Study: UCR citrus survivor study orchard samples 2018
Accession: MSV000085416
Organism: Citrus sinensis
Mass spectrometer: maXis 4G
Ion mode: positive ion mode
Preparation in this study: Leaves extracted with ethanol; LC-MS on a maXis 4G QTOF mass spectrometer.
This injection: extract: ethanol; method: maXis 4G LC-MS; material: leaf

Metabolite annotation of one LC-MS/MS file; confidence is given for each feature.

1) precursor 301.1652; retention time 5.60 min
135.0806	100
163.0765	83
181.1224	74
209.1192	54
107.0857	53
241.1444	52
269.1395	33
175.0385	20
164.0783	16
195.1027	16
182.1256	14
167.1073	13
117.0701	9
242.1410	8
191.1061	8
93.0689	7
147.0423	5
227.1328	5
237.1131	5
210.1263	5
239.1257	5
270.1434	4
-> Fragments: 181.1224 C11H17O2+, 163.0765 C10H11O2+, 135.0806 C9H11O+. Ion C15H25O6+, likely [M+H]+ of C15H24O6; structure open.

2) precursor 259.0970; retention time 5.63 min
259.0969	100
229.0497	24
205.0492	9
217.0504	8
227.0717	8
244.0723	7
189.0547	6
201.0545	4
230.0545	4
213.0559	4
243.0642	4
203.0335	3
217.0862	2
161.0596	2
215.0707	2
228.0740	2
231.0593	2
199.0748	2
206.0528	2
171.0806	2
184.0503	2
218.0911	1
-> Assigned ions: 229.0497 C13H9O4+, 217.0504 C12H9O4+, 205.0492 C11H9O4+. Ion C15H15O4+, likely [M+H]+ of C15H14O4; structure open. Class: Coumarins and derivatives.
Candidates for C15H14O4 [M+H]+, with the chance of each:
  Xanthoxyletin, COc1c2c(cc3oc(=O)ccc13)OC(C)(C)C=C2, p=0.24
  5-Methoxyseselin, COc1cc2c(c3oc(=O)ccc13)C=CC(C)(C)O2, p=0.07
  not listed, p=0.69

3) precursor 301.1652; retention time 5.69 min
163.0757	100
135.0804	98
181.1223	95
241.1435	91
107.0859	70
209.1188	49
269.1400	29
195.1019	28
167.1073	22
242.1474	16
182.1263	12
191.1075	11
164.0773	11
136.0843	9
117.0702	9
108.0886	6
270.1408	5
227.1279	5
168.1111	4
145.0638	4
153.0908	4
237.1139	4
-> Ion C15H25O6+, likely [M+H]+ of C15H24O6; structure open.

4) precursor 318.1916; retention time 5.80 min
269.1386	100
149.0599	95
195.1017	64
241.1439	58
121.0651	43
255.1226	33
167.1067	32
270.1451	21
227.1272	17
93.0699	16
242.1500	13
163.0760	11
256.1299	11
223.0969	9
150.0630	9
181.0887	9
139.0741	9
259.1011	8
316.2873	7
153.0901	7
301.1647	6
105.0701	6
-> Ion C15H28NO6+, likely [M+NH4]+ of C15H24O6; structure open. Class: Carboxylic acids and derivatives.

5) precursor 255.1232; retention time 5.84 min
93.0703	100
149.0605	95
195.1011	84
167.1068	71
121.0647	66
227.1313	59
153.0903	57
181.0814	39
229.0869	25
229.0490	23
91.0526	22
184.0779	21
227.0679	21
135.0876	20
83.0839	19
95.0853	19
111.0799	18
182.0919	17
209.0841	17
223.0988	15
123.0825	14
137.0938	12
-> Peaks explained: 195.1011 C11H15O3+, 149.0605 C9H9O2+, 93.0703 C7H9+. Ion formula C13H19O5+; adduct and structure open.
Candidates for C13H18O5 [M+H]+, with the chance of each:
  CCOC(=O)C12CCC=C1OC(C(=O)OC)C2C, p=0.04
  CCc1oc(CCC(=O)OC)c(C(=O)OC)c1C, p=0.04
  C=C(CC1(C(=O)OCC)CCCC1=O)OC(C)=O, p=0.03
  not listed, p=0.89

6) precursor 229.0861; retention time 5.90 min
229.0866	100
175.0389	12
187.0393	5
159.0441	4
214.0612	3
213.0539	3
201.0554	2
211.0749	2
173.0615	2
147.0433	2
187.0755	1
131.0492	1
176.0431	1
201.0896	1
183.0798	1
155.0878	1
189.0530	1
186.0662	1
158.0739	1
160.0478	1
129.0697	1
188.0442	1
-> Ion C14H13O3+, likely [M+H]+ of C14H12O3; structure open. Class: Coumarins and derivatives.
Candidates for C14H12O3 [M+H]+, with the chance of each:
  Seselin, CC1(C)C=Cc2c(ccc3ccc(=O)oc23)O1, p=0.19
  Xanthyletin, CC1(C)C=Cc2cc3ccc(=O)oc3cc2O1, p=0.11
  not listed, p=0.70

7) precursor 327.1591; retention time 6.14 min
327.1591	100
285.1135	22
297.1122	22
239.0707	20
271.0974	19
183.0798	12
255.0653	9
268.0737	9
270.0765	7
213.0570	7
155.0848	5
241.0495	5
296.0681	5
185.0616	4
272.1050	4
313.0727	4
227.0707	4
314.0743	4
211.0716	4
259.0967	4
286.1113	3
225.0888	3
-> Ion C20H23O4+, likely [M+H]+ of C20H22O4; structure open.
Candidates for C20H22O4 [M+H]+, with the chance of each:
  Dentatin, C=CC(C)(C)c1c2c(c(OC)c3ccc(=O)oc13)C=CC(C)(C)O2, p=0.19
  C=CC(C)(C)c1c(OC)c2c(c3ccc(=O)oc13)OC(C)(C)C=C2, p=0.08
  not listed, p=0.73

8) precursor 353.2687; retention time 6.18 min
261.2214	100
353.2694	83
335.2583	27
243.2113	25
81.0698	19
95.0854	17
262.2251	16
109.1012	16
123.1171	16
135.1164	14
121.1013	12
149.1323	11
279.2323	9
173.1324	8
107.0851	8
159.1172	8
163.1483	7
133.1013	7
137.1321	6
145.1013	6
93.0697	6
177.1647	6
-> Ion formula C21H37O4+; adduct and structure open.
